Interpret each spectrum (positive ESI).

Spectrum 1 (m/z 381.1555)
83.0495=278 <C5H7O+>; 119.0854=247 <C9H11+>; 133.1011=257 <C10H13+>; 157.1013=310 <C12H13+>; 161.0963=273 <C11H13O+>; 171.1166=245 <C13H15+>; 173.0966=262 <C12H13O+>; 183.1176=245 <C14H15+>; 187.1120=286 <C13H15O+>; 189.0909=284 <C12H13O2+>; 203.1073=253 <C13H15O2+>; 211.1127=253 <C15H15O+>; 213.1284=296 <C15H17O+>; 215.1076=318 <C14H15O2+>; 229.1227=364 <C15H17O2+>; 243.1019=344 <C15H15O3+>; 243.1384=320 <C16H19O2+>; 257.1177=439 <C16H17O3+>; 271.1334=388 <C17H19O3+>; 275.1283=368 <C16H19O4+>; 285.1130=426 <C17H17O4+>; 285.1490=314 <C18H21O3+>; 289.1441=294 <C17H21O4+>; 299.1278=271 <C18H19O4+>; 299.1642=291; 303.1236=433 <C17H19O5+>; 303.1593=263 <C18H23O4+>; 317.1392=556 <C18H21O5+>; 317.1756=336; 335.1497=352 <C18H23O6+>; 345.1335=411 <C19H21O6+>; 345.1708=394; 349.1340=271; 363.1446=491 <C19H23O7+>; 363.1813=445; 381.1529=1000 <precursor>
Annotation: The ion is C19H25O8+. Eluted at 351 s.

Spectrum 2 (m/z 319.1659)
122.0602=111 <C7H8NO+>; 124.0759=39; 136.0759=627 <C8H10NO+>; 138.0916=38; 150.0553=212 <C8H8NO2+>; 152.0709=323 <C8H10NO2+>; 164.0709=1000 <C9H10NO2+>; 182.0813=32; 184.0972=62 <C9H14NO3+>; 196.0971=209 <C10H14NO3+>; 287.1396=112 <C16H19N2O3+>
Annotation: Ion C17H23N2O4+, likely [M+H]+ of C17H22N2O4; structure open. Eluted at 354 s.

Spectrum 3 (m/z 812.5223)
81.0701=68 <C6H9+>; 87.0443=214 <C4H7O2+>; 89.0599=1000 <C4H9O2+>; 99.0806=164 <C6H11O+>; 107.0706=35; 113.0964=36; 131.0707=48 <C6H11O3+>; 133.0861=689 <C6H13O3+>; 143.1069=96 <C8H15O2+>; 175.0969=26; 177.1124=175 <C8H17O4+>; 187.1330=77 <C10H19O3+>; 221.1389=20; 239.1487=20; 795.4932=26
Annotation: Ion C36H78NO18+, likely [M+NH4]+ of C36H74O18; structure open. Class: Organooxygen compounds. Eluted at 355 s.
Structure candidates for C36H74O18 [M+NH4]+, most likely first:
  CCC(COCCOCCOCCOCCOCCO)(COCCOCCOCCOCCOCCO)COCCOCCOCCOCCOCCO 0.30
  CCC(COCCOCCOCCOCCO)(COCCOCCOCCOCCO)COCCOCCOCCOCCOCCOCCOCCO (in silico) 0.05
  CCC(CO)(COCCOCCOCCOCCOCCOCCOCCO)COCCOCCOCCOCCOCCOCCOCCOCCO (in silico) 0.04
  something else 0.61

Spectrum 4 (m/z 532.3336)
81.0701=199 <C6H9+>; 83.0859=47 <C6H11+>; 87.0443=187 <C4H7O2+>; 89.0599=1000 <C4H9O2+>; 95.0494=54 <C6H7O+>; 99.0807=371 <C6H11O+>; 103.0756=72 <C5H11O2+>; 109.0650=64 <C7H9O+>; 109.1015=37; 111.0444=38; 113.0960=59 <C7H13O+>; 117.0549=924 <C5H9O3+>; 123.0807=38; 124.0758=44; 131.0706=60 <C6H11O3+>; 133.0862=877 <C6H13O3+>; 135.0808=39; 143.1068=212 <C8H15O2+>; 161.0812=77 <C7H13O4+>; 163.0758=43 <C10H11O2+>; 164.1076=162 <C10H14NO+>; 167.0710=51 <C9H11O3+>; 169.0861=37; 171.0810=37; 171.1022=65 <C9H15O3+>; 177.1128=146 <C8H17O4+>; 179.0709=40; 181.0858=38; 187.1335=75 <C10H19O3+>; 205.0864=50 <C12H13O3+>; 223.1176=56 <C9H19O6+>; 231.1600=61 <C12H23O4+>; 239.1484=37; 283.1747=48 <C12H27O7+>; 515.3067=210 <C23H47O12+>; 532.3307=38 <precursor>
Annotation: Ion C23H50NO12+, likely [M+NH4]+ of C23H46O12; structure open. Eluted at 356 s.

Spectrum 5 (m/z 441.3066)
75.0445=754 <C3H7O2+>; 83.0495=147 <C5H7O+>; 89.0599=156 <C4H9O2+>; 95.0492=121 <C6H7O+>; 97.0649=252 <C6H9O+>; 99.0445=176 <C5H7O2+>; 99.0806=291 <C6H11O+>; 107.0857=129 <C8H11+>; 109.0650=122 <C7H9O+>; 113.0598=334 <C6H9O2+>; 115.0755=657 <C6H11O2+>; 117.0912=311 <C6H13O2+>; 133.0861=1000 <C6H13O3+>; 135.0808=189 <C9H11O+>; 173.0965=120 <C12H13O+>; 173.1172=435 <C9H17O3+>; 175.0756=118 <C11H11O2+>; 177.0914=116 <C11H13O2+>; 191.1279=246 <C9H19O4+>; 201.0920=127 <C13H13O2+>; 203.1068=134 <C13H15O2+>; 215.1070=130 <C14H15O2+>; 229.1229=154 <C15H17O2+>; 249.1700=126 <C12H25O5+>; 257.1177=126; 271.0976=135; 285.1122=127; 299.1287=145; 327.1233=143; 345.1336=179; 349.1298=133; 359.1489=137; 363.1464=130; 391.1384=141; 406.1541=214; 424.1654=131
Annotation: Ion C21H45O9+, likely [M+H]+ of C21H44O9; structure open. Eluted at 357 s.

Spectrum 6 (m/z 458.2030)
75.0444=518 <C3H7O2+>; 87.0443=143 <C4H7O2+>; 89.0599=572 <C4H9O2+>; 91.0391=60 <C3H7O3+>; 97.0650=194 <C6H9O+>; 99.0806=229 <C6H11O+>; 101.0600=100 <C5H9O2+>; 103.0755=342 <C5H11O2+>; 113.0599=248 <C6H9O2+>; 115.0755=602 <C6H11O2+>; 117.0548=330 <C5H9O3+>; 117.0912=380 <C6H13O2+>; 131.0704=134 <C6H11O3+>; 133.0861=1000 <C6H13O3+>; 147.1018=234 <C7H15O3+>; 161.1178=85 <C8H17O3+>; 173.1176=527 <C9H17O3+>; 175.1334=88 <C9H19O3+>; 191.1279=473 <C9H19O4+>; 249.1698=212 <C12H25O5+>; 307.2118=103; 317.1389=67 <C18H21O5+>; 327.1219=62; 331.1552=64 <C19H23O5+>; 345.1336=111 <C19H21O6+>; 359.1493=76 <C20H23O6+>; 363.1440=136 <C19H23O7+>; 373.1285=67 <C20H21O7+>; 377.1590=114 <C20H25O7+>; 391.1377=108; 395.1700=72 <C20H27O8+>; 405.1508=126; 409.1453=67; 423.1621=196; 441.1782=74; 441.3065=298
Annotation: Ion C21H32NO10+, likely [M+NH4]+ of C21H28O10; structure open. Eluted at 358 s.

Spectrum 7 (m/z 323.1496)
107.0856=239 <C8H11+>; 109.0649=291 <C7H9O+>; 119.0856=275 <C9H11+>; 123.0807=259 <C8H11O+>; 133.1014=245 <C10H13+>; 145.1014=329 <C11H13+>; 157.1015=325 <C12H13+>; 159.1171=315 <C12H15+>; 161.0962=289 <C11H13O+>; 171.1171=401 <C13H15+>; 173.0961=267 <C12H13O+>; 173.1326=268 <C13H17+>; 175.1119=278 <C12H15O+>; 177.0910=229 <C11H13O2+>; 185.0963=295 <C13H13O+>; 185.1326=244 <C14H17+>; 189.0910=248 <C12H13O2+>; 189.1276=242 <C13H17O+>; 199.1123=330 <C14H15O+>; 203.1068=375 <C13H15O2+>; 213.1277=258 <C15H17O+>; 217.1227=451 <C14H17O2+>; 227.1071=277 <C15H15O2+>; 231.1023=297 <C14H15O3+>; 231.1378=468 <C15H19O2+>; 241.1231=244 <C16H17O2+>; 245.1174=521 <C15H17O3+>; 259.1333=604 <C16H19O3+>; 259.1696=301; 263.1291=312; 277.1440=600 <C16H21O4+>; 287.1286=301 <C17H19O4+>; 287.1646=406; 305.1387=683 <C17H21O5+>; 305.1751=453; 323.1500=1000 <precursor>
Annotation: Ion C17H23O6+, likely [M+H]+ of C17H22O6; structure open. Eluted at 358 s.

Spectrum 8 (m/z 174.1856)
86.0967=17; 100.1122=654 <C6H14N+>; 104.1071=229 <C5H14NO+>; 133.0650=43; 156.1749=60 <C10H22N+>; 174.1855=1000 <precursor>
Annotation: Ion C10H24NO+, likely [M+H]+ of C10H23NO; structure open. Eluted at 359 s.
Structure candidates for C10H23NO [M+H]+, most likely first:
  N,N-bis(3-methylbutyl)hydroxylamine, CC(C)CCN(O)CCC(C)C 0.09
  N,N-dipentylhydroxylamine, CCCCCN(O)CCCCC 0.04
  something else 0.87

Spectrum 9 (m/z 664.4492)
85.0650=23; 87.0443=151 <C4H7O2+>; 89.0599=1000 <C4H9O2+>; 101.0601=70 <C5H9O2+>; 103.0756=130 <C5H11O2+>; 117.0548=924 <C5H9O3+>; 129.0909=22; 131.0706=45 <C6H11O3+>; 133.0861=584 <C6H13O3+>; 147.1016=159 <C7H15O3+>; 161.0811=86 <C7H13O4+>; 177.1126=122 <C8H17O4+>; 191.1279=65 <C9H19O4+>; 205.1436=20; 221.1384=23
Annotation: Ion C30H66NO14+, likely [M+NH4]+ of C30H62O14; structure open. Class: Organooxygen compounds. Eluted at 360 s.

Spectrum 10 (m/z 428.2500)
83.0494=52 <C5H7O+>; 87.0443=324 <C4H7O2+>; 89.0599=264 <C4H9O2+>; 101.0599=542 <C5H9O2+>; 117.0548=1000 <C5H9O3+>; 131.0703=53 <C6H11O3+>; 133.0860=163 <C6H13O3+>; 161.0812=113 <C7H13O4+>; 227.1075=53 <C15H15O2+>; 229.1222=55 <C15H17O2+>; 241.1226=64; 245.1178=56; 269.1175=61; 273.1125=75; 287.1280=81; 297.1124=50; 301.1435=68; 305.1382=68; 315.1228=100; 319.1544=56; 329.1384=73; 329.1754=74; 333.1336=132; 343.1218=54; 347.1491=141; 347.1864=71; 351.1436=88; 357.1705=54; 361.1281=89; 365.1600=134; 375.1439=150; 375.1818=85; 379.1389=95; 393.1545=246; 393.1931=99; 411.1614=94
Annotation: Ion C18H38NO10+, likely [M+NH4]+ of C18H34O10; structure open. Eluted at 360 s.

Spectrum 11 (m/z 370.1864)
133.1014=131 <C10H13+>; 157.1014=138 <C12H13+>; 159.1170=126 <C12H15+>; 161.0961=128 <C11H13O+>; 171.1169=135 <C13H15+>; 173.0961=150 <C12H13O+>; 187.1123=132 <C13H15O+>; 189.0909=129 <C12H13O2+>; 191.1069=136 <C12H15O2+>; 201.0914=155 <C13H13O2+>; 203.1068=156 <C13H15O2+>; 215.1071=180; 219.1390=134 <C14H19O2+>; 229.1229=244 <C15H17O2+>; 231.1375=132 <C15H19O2+>; 233.1178=128 <C14H17O3+>; 243.1387=215 <C16H19O2+>; 245.1536=134 <C16H21O2+>; 247.1331=201 <C15H19O3+>; 257.1175=260 <C16H17O3+>; 261.1134=216; 261.1489=206 <C16H21O3+>; 271.1335=213 <C17H19O3+>; 271.1698=129; 275.1280=355 <C16H19O4+>; 289.1438=572 <C17H21O4+>; 293.1390=234 <C16H21O5+>; 303.1230=255 <C17H19O5+>; 307.1179=167 <C16H19O6+>; 307.1546=507 <C17H23O5+>; 317.1387=539 <C18H21O5+>; 317.1754=232; 321.1337=258 <C17H21O6+>; 335.1493=1000 <C18H23O6+>; 335.1863=211; 353.1600=767 <C18H25O7+>
Annotation: Ion C18H28NO7+, likely [M+NH4]+ of C18H24O7; structure open. Eluted at 366 s.

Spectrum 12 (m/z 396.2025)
145.1012=130 <C11H13+>; 157.1015=132 <C12H13+>; 185.0810=148 <C9H13O4+>; 185.0970=142 <C13H13O+>; 227.1074=132; 241.1233=161; 243.1388=131 <C16H19O2+>; 255.1026=150; 255.1381=203 <C17H19O2+>; 269.1226=137; 269.1540=240 <C18H21O2+>; 271.1333=131 <C17H19O3+>; 271.1676=149; 273.1149=148; 273.1482=183 <C17H21O3+>; 283.1333=232 <C18H19O3+>; 287.1284=179 <C17H19O4+>; 287.1645=146 <C18H23O3+>; 297.1485=302 <C19H21O3+>; 301.1075=156 <C17H17O5+>; 301.1440=281 <C18H21O4+>; 315.1235=254 <C18H19O5+>; 315.1592=474 <C19H23O4+>; 319.1546=199 <C18H23O5+>; 325.1444=132 <C20H21O4+>; 329.1393=190 <C19H21O5+>; 333.1334=298 <C18H21O6+>; 333.1708=386 <C19H25O5+>; 343.1172=137; 343.1549=570 <C20H23O5+>; 347.1128=132; 347.1497=146 <C19H23O6+>; 361.1276=368; 361.1656=1000 <C20H25O6+>; 379.1381=318; 379.1765=659 <C20H27O7+>
Annotation: The ion is C20H30NO7+. Eluted at 366 s.

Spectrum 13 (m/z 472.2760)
87.0442=86 <C4H7O2+>; 89.0598=50 <C4H9O2+>; 101.0598=535 <C5H9O2+>; 103.0390=21; 113.0598=22; 117.0547=1000 <C5H9O3+>; 133.0861=30; 161.0810=123 <C7H13O4+>; 359.1505=28; 373.1650=21; 405.1563=25; 419.1673=25; 437.1826=36
Annotation: Ion C20H42NO11+, likely [M+NH4]+ of C20H38O11; structure open. Eluted at 367 s.

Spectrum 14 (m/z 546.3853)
81.0702=42 <C6H9+>; 85.0650=30; 87.0443=186 <C4H7O2+>; 89.0599=1000 <C4H9O2+>; 95.0495=23; 99.0442=41 <C5H7O2+>; 99.0807=44 <C6H11O+>; 101.0598=160 <C5H9O2+>; 103.0393=50 <C4H7O3+>; 103.0755=430 <C5H11O2+>; 107.0703=31; 115.0756=25; 117.0548=598 <C5H9O3+>; 117.0910=38; 131.0704=222 <C6H11O3+>; 131.1074=24; 133.0860=430 <C6H13O3+>; 137.0596=22; 143.1069=49 <C8H15O2+>; 145.0862=39; 147.1017=423 <C7H15O3+>; 151.0758=25; 161.0814=53 <C7H13O4+>; 161.1173=75 <C8H17O3+>; 163.0761=23; 175.0969=34; 177.0907=23; 177.1126=76 <C8H17O4+>; 187.1331=26; 189.1124=21; 191.1278=148 <C9H19O4+>; 205.1431=80 <C10H21O4+>; 235.1554=23; 249.1703=29; 511.2110=22; 529.3586=22
Annotation: Ion C25H56NO11+, likely [M+NH4]+ of C25H52O11; structure open. Class: Organooxygen compounds. Eluted at 367 s.

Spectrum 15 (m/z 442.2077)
83.0495=229 <C5H7O+>; 87.0444=274 <C4H7O2+>; 89.0598=499 <C4H9O2+>; 99.0440=569 <C5H7O2+>; 109.0648=254 <C7H9O+>; 117.0549=358 <C5H9O3+>; 127.0755=227 <C7H11O2+>; 133.0860=366 <C6H13O3+>; 189.0908=225 <C12H13O2+>; 259.1333=281 <C16H19O3+>; 269.1179=243; 273.1126=227; 283.1332=304 <C18H19O3+>; 287.1283=360; 301.1066=254; 301.1434=537 <C18H21O4+>; 305.1386=253 <C17H21O5+>; 311.1274=269 <C19H19O4+>; 315.1224=296 <C18H19O5+>; 315.1586=277 <C19H23O4+>; 329.1384=533 <C19H21O5+>; 333.1334=300 <C18H21O6+>; 343.1542=467 <C20H23O5+>; 347.1493=603 <C19H23O6+>; 357.1332=394 <C20H21O6+>; 361.1650=559 <C20H25O6+>; 365.1607=291 <C19H25O7+>; 371.1458=247; 375.1443=471 <C20H23O7+>; 379.1770=418; 389.1583=631; 389.2040=257 <C18H31NO8+•>; 393.1568=452; 407.1301=257; 407.1711=1000 <C21H27O8+>; 425.1839=427
Annotation: The ion is C21H32NO9+. Eluted at 369 s.

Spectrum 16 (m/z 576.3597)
79.0547=41 <C6H7+>; 81.0702=198 <C6H9+>; 83.0857=33; 85.0650=28; 87.0442=175 <C4H7O2+>; 89.0599=1000 <C4H9O2+>; 93.0699=28; 95.0494=39; 99.0442=55 <C5H7O2+>; 99.0806=168 <C6H11O+>; 103.0754=33; 105.0698=26; 107.0857=25; 109.0652=36; 109.1012=26; 111.0437=27; 113.0962=83 <C7H13O+>; 117.0547=357 <C5H9O3+>; 121.0649=35; 123.0436=27; 131.0706=69 <C6H11O3+>; 133.0861=789 <C6H13O3+>; 143.1070=119 <C8H15O2+>; 145.0650=25; 145.1011=26; 151.0968=37; 167.0710=33; 171.1015=99 <C9H15O3+>; 177.1123=214 <C8H17O4+>; 183.1019=30; 187.1328=71 <C10H19O3+>; 195.1230=25; 231.1604=34; 321.1890=30; 396.1903=25; 559.3326=70 <C25H51O13+>
Annotation: Ion C25H54NO13+, likely [M+NH4]+ of C25H50O13; structure open. Eluted at 369 s.

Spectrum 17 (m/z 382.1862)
87.0443=241 <C4H7O2+>; 95.0856=146 <C7H11+>; 99.0442=356 <C5H7O2+>; 107.0856=156 <C8H11+>; 171.1168=193 <C13H15+>; 185.1325=143 <C14H17+>; 187.1122=145 <C13H15O+>; 199.1124=192 <C14H15O+>; 213.1278=191 <C15H17O+>; 215.1281=383 <C11H19O4+>; 227.1078=162; 241.1225=273 <C16H17O2+>; 245.1177=159 <C15H17O3+>; 255.1373=232 <C17H19O2+>; 259.1337=266 <C16H19O3+>; 269.1176=204 <C17H17O3+>; 273.1124=140 <C16H17O4+>; 273.1480=213 <C17H21O3+>; 283.1330=211 <C18H19O3+>; 287.1285=339 <C17H19O4+>; 301.1436=555 <C18H21O4+>; 301.1799=176; 305.1382=269 <C17H21O5+>; 315.1229=207 <C18H19O5+>; 319.1545=555 <C18H23O5+>; 329.1385=552 <C19H21O5+>; 329.1755=294; 333.1332=280 <C18H21O6+>; 346.1706=161; 347.1490=1000 <C19H23O6+>; 347.1869=391; 350.1223=161; 364.1796=206; 365.1598=979 <C19H25O7+>; 365.1976=208; 382.1874=280 <precursor>
Annotation: Ion C19H28NO7+, likely [M+NH4]+ of C19H24O7; structure open. Eluted at 372 s.

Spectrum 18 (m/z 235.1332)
81.0702=126 <C6H9+>; 89.0598=166; 91.0544=613 <C7H7+>; 93.0699=115 <C7H9+>; 95.0859=121 <C7H11+>; 97.0650=144 <C6H9O+>; 105.0700=184 <C8H9+>; 107.0856=182 <C8H11+>; 109.0649=126 <C7H9O+>; 111.0806=177 <C7H11O+>; 117.0546=287 <C5H9O3+>; 119.0856=238 <C9H11+>; 123.0805=315 <C8H11O+>; 125.0597=187 <C7H9O2+>; 133.0649=111 <C9H9O+>; 133.1013=223 <C10H13+>; 138.1040=121; 143.0863=120 <C11H11+>; 145.1013=137 <C11H13+>; 147.0805=198 <C10H11O+>; 147.1171=162 <C11H15+>; 151.0755=365 <C9H11O2+>; 157.1015=172 <C12H13+>; 161.0962=197 <C11H13O+>; 161.1326=103 <C12H17+>; 171.1170=175 <C13H15+>; 175.0755=270 <C11H11O2+>; 175.1115=323 <C12H15O+>; 189.0910=200 <C12H13O2+>; 189.1274=344 <C13H17O+>; 193.1224=116 <C12H17O2+>; 199.1120=111 <C14H15O+>; 217.0871=259; 217.1220=651 <C14H17O2+>; 217.1417=220; 235.1323=1000 <precursor>
Annotation: The ion is C14H19O3+. Eluted at 372 s.

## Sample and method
Source given for the study: environmental samples
Mass spectrometer: Q Exactive
Preparation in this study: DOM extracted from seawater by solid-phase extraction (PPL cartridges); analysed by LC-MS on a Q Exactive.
Method: Q Exactive LC-MS
Material: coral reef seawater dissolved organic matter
Extract: solid-phase extraction (PPL)
Setting: coral reef
Data set: DOM - Curacao Coral Reef
Tags: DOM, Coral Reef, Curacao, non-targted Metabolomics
